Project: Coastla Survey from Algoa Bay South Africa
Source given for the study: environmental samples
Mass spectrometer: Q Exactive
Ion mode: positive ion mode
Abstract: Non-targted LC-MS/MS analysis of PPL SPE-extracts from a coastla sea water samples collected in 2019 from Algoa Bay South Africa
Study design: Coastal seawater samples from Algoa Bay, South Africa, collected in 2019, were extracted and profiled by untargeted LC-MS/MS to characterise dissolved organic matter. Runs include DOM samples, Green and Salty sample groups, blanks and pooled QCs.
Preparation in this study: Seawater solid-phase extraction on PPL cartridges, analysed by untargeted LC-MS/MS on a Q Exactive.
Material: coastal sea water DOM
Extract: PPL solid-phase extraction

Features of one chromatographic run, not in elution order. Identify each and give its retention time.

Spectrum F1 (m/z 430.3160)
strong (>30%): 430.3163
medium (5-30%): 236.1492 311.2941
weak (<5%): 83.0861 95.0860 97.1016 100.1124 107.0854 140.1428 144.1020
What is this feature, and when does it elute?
Level 3: LDGTS 13:1 | C23H43NO6 | [M+H]+. Double-bond position and branching are not determined. RT = 9.4 min.
Assigned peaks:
  83.0861: C6H11+
  95.0860: C7H11+
  97.1016: C7H13+
  100.1124: C6H14N+
  107.0854: C8H11+
  140.1428: C9H18N+
  144.1020: C7H14NO2+
  236.1492: C10H22NO5+
  311.2941: C20H39O2+
  430.3163: C23H44NO6+ (precursor)

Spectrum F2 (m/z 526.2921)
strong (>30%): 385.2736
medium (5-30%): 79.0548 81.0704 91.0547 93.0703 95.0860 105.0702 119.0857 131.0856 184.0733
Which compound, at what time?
Ion formula C27H45NO7P+; adduct and structure open. Likely class: Glycerophospholipids. RT = 9.9 min.
Assigned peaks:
  79.0548: C6H7+
  81.0704: C6H9+
  91.0547: C7H7+
  93.0703: C7H9+
  95.0860: C7H11+
  105.0702: C8H9+
  119.0857: C9H11+
  131.0856: C10H11+
  184.0733: C5H15NO4P+
  385.2736: C25H37O3+

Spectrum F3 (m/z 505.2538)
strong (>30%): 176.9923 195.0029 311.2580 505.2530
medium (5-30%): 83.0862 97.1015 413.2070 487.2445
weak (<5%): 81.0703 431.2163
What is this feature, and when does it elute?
Lipid LPG 16:1 (C22H43O9P, [M+Na]+); chains and positions are not fixed. RT = 10.2 min.
Assigned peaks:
  81.0703: C6H9+
  83.0862: C6H11+
  97.1015: C7H13+
  176.9923: C3H7NaO5P+
  195.0029: C3H9NaO6P+
  311.2580: C19H35O3+
  413.2070: C19H35NaO6P+ (loss of C3H8O3)
  487.2445: C22H41NaO8P+ (loss of H2O)
  505.2530: C22H43NaO9P+ (precursor)

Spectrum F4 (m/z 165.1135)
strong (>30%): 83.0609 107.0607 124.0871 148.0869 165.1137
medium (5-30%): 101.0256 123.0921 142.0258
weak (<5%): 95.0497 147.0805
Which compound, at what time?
Ion formula C8H13N4+; adduct and structure open. RT = 13.1 min.
Assigned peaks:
  83.0609: C4H7N2+ (loss of C4H6N2)
  107.0607: C6H7N2+ (loss of C2H6N2)
  123.0921: C7H11N2+ (loss of CH2N2)
  124.0871: C6H10N3+ (loss of C2H3N)
  148.0869: C8H10N3+ (loss of NH3)
  165.1137: C8H13N4+ (precursor)

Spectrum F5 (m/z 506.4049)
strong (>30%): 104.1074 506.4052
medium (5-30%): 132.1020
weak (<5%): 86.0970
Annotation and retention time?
Precursor ion composition C27H56NO7+; no structure assigned. RT = 10.4 min

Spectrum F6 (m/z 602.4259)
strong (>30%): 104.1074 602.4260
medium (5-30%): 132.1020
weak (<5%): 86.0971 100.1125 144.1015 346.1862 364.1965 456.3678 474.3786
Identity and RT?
C32H60NO9+ fits the precursor and fragments; [M+H]+ of C32H59NO9. Structure not assigned. RT = 10.8 min.
Assigned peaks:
  86.0971: C5H12N+
  100.1125: C6H14N+
  104.1074: C5H14NO+
  132.1020: C6H14NO2+
  144.1015: C7H14NO2+
  346.1862: C16H28NO7+
  364.1965: C16H30NO8+
  474.3786: C26H52NO6+
  602.4260: C32H60NO9+ (precursor)

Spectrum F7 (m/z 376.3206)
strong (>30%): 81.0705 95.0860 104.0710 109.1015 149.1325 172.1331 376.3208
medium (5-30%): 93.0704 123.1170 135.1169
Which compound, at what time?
Likely formula C24H41NO2 ([M+H]+, ion C24H42NO2+). RT = 9.7 min.
Assigned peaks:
  81.0705: C6H9+
  93.0704: C7H9+
  95.0860: C7H11+
  104.0710: C4H10NO2+
  109.1015: C8H13+
  123.1170: C9H15+
  135.1169: C10H15+
  149.1325: C11H17+
  172.1331: C9H18NO2+
  376.3208: C24H42NO2+ (precursor)

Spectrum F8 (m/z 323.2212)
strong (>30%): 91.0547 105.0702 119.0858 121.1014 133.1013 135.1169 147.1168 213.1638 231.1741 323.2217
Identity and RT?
Ion formula C19H31O4+; adduct and structure open. RT = 9.2 min.
Assigned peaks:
  91.0547: C7H7+
  105.0702: C8H9+
  119.0858: C9H11+
  121.1014: C9H13+
  133.1013: C10H13+
  135.1169: C10H15+
  147.1168: C11H15+
  213.1638: C16H21+
  231.1741: C16H23O+ (loss of C3H8O3)
  323.2217: C19H31O4+ (precursor)

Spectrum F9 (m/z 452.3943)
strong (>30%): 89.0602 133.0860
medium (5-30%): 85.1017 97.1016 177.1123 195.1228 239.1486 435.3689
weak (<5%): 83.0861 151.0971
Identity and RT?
Likely formula C24H50O6 ([M+NH4]+, ion C24H54NO6+). Likely class: Organooxygen compounds. RT = 11.3 min.
Possible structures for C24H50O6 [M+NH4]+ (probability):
  CCCCCCCCCCCCCCOCCOCCOCCOCCOCCO (0.54)
  other (0.46)
Assigned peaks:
  83.0861: C6H11+
  85.1017: C6H13+
  97.1016: C7H13+
  151.0971: C6H15O4+
  195.1228: C8H19O5+
  239.1486: C10H23O6+
  435.3689: C24H51O6+ (loss of NH3)

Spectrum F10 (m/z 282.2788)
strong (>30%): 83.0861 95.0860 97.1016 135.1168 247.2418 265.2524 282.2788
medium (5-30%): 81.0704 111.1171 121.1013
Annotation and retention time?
Ion formula C18H36NO+; adduct and structure open. Likely class: Fatty Acyls. Possibly formed in the source. RT = 11.2 min.
Assigned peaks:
  81.0704: C6H9+
  83.0861: C6H11+
  95.0860: C7H11+
  97.1016: C7H13+
  111.1171: C8H15+
  121.1013: C9H13+
  135.1168: C10H15+
  247.2418: C18H31+ (loss of H2O + NH3)
  265.2524: C18H33O+ (loss of NH3)
  282.2788: C18H36NO+ (precursor)

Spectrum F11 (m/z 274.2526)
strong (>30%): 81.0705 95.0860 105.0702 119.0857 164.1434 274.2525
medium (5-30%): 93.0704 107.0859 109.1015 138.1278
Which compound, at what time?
Likely formula C19H31N ([M+H]+, ion C19H32N+). RT = 9.4 min.
Assigned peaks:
  81.0705: C6H9+
  93.0704: C7H9+
  95.0860: C7H11+
  105.0702: C8H9+
  107.0859: C8H11+
  109.1015: C8H13+
  119.0857: C9H11+
  138.1278: C9H16N+
  164.1434: C11H18N+
  274.2525: C19H32N+ (precursor)

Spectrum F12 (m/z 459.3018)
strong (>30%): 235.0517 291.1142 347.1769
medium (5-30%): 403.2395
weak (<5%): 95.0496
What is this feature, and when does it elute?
Likely formula C28H43O3P ([M+H]+, ion C28H44O3P+). Likely class: Benzene and substituted derivatives. RT = 11.8 min.
Possible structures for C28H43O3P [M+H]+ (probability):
  bis(2,4-ditert-butylphenyl) hydrogen phosphite, CC(C)(C)c1ccc(OP(O)Oc2ccc(C(C)(C)C)cc2C(C)(C)C)c(C(C)(C)C)c1 (0.49)
  bis(3,5-ditert-butylphenyl) hydrogen phosphite, CC(C)(C)c1cc(OP(O)Oc2cc(C(C)(C)C)cc(C(C)(C)C)c2)cc(C(C)(C)C)c1 (0.03)
  bis(3,4-ditert-butylphenyl) hydrogen phosphite, CC(C)(C)c1ccc(OP(O)Oc2ccc(C(C)(C)C)c(C(C)(C)C)c2)cc1C(C)(C)C (0.03)
  other (0.45)
Assigned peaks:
  235.0517: C12H12O3P+
  291.1142: C16H20O3P+
  347.1769: C20H28O3P+
  403.2395: C24H36O3P+ (loss of C4H8)

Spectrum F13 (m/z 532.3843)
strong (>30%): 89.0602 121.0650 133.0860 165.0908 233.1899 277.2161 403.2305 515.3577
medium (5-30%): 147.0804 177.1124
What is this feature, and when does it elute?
Ion formula C28H54NO8+; adduct and structure open. Likely class: Benzene and substituted derivatives. RT = 10.3 min.
Assigned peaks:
  121.0650: C8H9O+
  147.0804: C10H11O+
  165.0908: C10H13O2+
  233.1899: C16H25O+
  277.2161: C18H29O2+
  515.3577: C28H51O8+ (loss of NH3)

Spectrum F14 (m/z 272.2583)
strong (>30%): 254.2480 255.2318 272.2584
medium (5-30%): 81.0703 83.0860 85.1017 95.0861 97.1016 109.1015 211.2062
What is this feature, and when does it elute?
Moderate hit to Myristoyl Ethanolamide, CCCCCCCCCCCCCC(=O)NCCO; C16H33NO2 as [M+H]+. The formula is firmer than the structure. Lipid shorthand: NAE 14:0. Chain isomers are possible. RT = 10.4 min.
Assigned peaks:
  81.0703: C6H9+
  83.0860: C6H11+
  85.1017: C6H13+
  95.0861: C7H11+
  97.1016: C7H13+
  109.1015: C8H13+
  211.2062: C14H27O+ (loss of C2H7NO)
  254.2480: C16H32NO+ (loss of H2O)
  255.2318: C16H31O2+ (loss of NH3)
  272.2584: C16H34NO2+ (precursor)

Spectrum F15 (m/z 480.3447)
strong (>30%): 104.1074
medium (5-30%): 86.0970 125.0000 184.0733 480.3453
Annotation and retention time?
Ion formula C24H51NO6P+; adduct and structure open. Likely class: Glycerophospholipids. RT = 9.9 min.
Assigned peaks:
  86.0970: C5H12N+
  104.1074: C5H14NO+
  125.0000: C2H6O4P+
  184.0733: C5H15NO4P+
  480.3453: C24H51NO6P+ (precursor)

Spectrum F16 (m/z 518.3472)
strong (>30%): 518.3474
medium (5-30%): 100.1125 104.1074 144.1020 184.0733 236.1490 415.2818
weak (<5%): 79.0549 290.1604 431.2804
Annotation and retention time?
Lipid: LDGTS 20:6 (C30H47NO6, [M+H]+). RT = 10.0 min.
Assigned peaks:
  79.0549: C6H7+
  100.1125: C6H14N+
  144.1020: C7H14NO2+
  236.1490: C10H22NO5+
  290.1604: C13H24NO6+
  431.2804: C26H39O5+ (loss of C4H9NO)
  518.3474: C30H48NO6+ (precursor)

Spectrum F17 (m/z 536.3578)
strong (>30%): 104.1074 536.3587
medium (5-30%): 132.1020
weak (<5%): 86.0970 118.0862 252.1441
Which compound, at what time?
Lipid *OCC(O)COC(OCC[N+](C)(C)C)C(=O)O with * = one 20:5 acyl chain (C30H49NO7, [M+H]+), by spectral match. The chain is known only by its carbons and double bonds. RT = 9.9 min.
Assigned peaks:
  104.1074: C5H14NO+
  132.1020: C6H14NO2+
  252.1441: C10H22NO6+
  536.3587: C30H50NO7+ (precursor)

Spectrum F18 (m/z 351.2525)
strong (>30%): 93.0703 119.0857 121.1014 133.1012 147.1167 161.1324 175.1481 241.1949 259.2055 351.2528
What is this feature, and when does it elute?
Ion formula C21H35O4+; adduct and structure open. RT = 9.7 min.
Assigned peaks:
  93.0703: C7H9+
  119.0857: C9H11+
  121.1014: C9H13+
  133.1012: C10H13+
  147.1167: C11H15+
  161.1324: C12H17+
  175.1481: C13H19+
  241.1949: C18H25+
  259.2055: C18H27O+ (loss of C3H8O3)
  351.2528: C21H35O4+ (precursor)

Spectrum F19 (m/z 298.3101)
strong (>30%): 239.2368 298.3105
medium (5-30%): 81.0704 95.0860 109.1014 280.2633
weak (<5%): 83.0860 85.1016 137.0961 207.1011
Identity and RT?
Ion formula C19H40NO+; adduct and structure open. RT = 9.8 min.
Possible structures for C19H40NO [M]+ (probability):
  trimethyl(5-oxohexadecyl)azanium, CCCCCCCCCCCC(=O)CCCC[N+](C)(C)C (0.50)
  other (0.50)
Assigned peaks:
  81.0704: C6H9+
  83.0860: C6H11+
  85.1016: C6H13+
  95.0860: C7H11+
  109.1014: C8H13+
  239.2368: C16H31O+ (loss of C3H9N)
  298.3105: C19H40NO+ (precursor)

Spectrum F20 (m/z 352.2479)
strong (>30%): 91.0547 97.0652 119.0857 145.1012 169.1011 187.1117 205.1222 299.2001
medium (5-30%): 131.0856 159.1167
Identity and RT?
Likely formula C20H30O4 ([M+NH4]+, ion C20H34NO4+). RT = 9.2 min.
Assigned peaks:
  91.0547: C7H7+
  97.0652: C6H9O+
  119.0857: C9H11+
  131.0856: C10H11+
  145.1012: C11H13+
  159.1167: C12H15+
  169.1011: C13H13+
  187.1117: C13H15O+
  205.1222: C13H17O2+
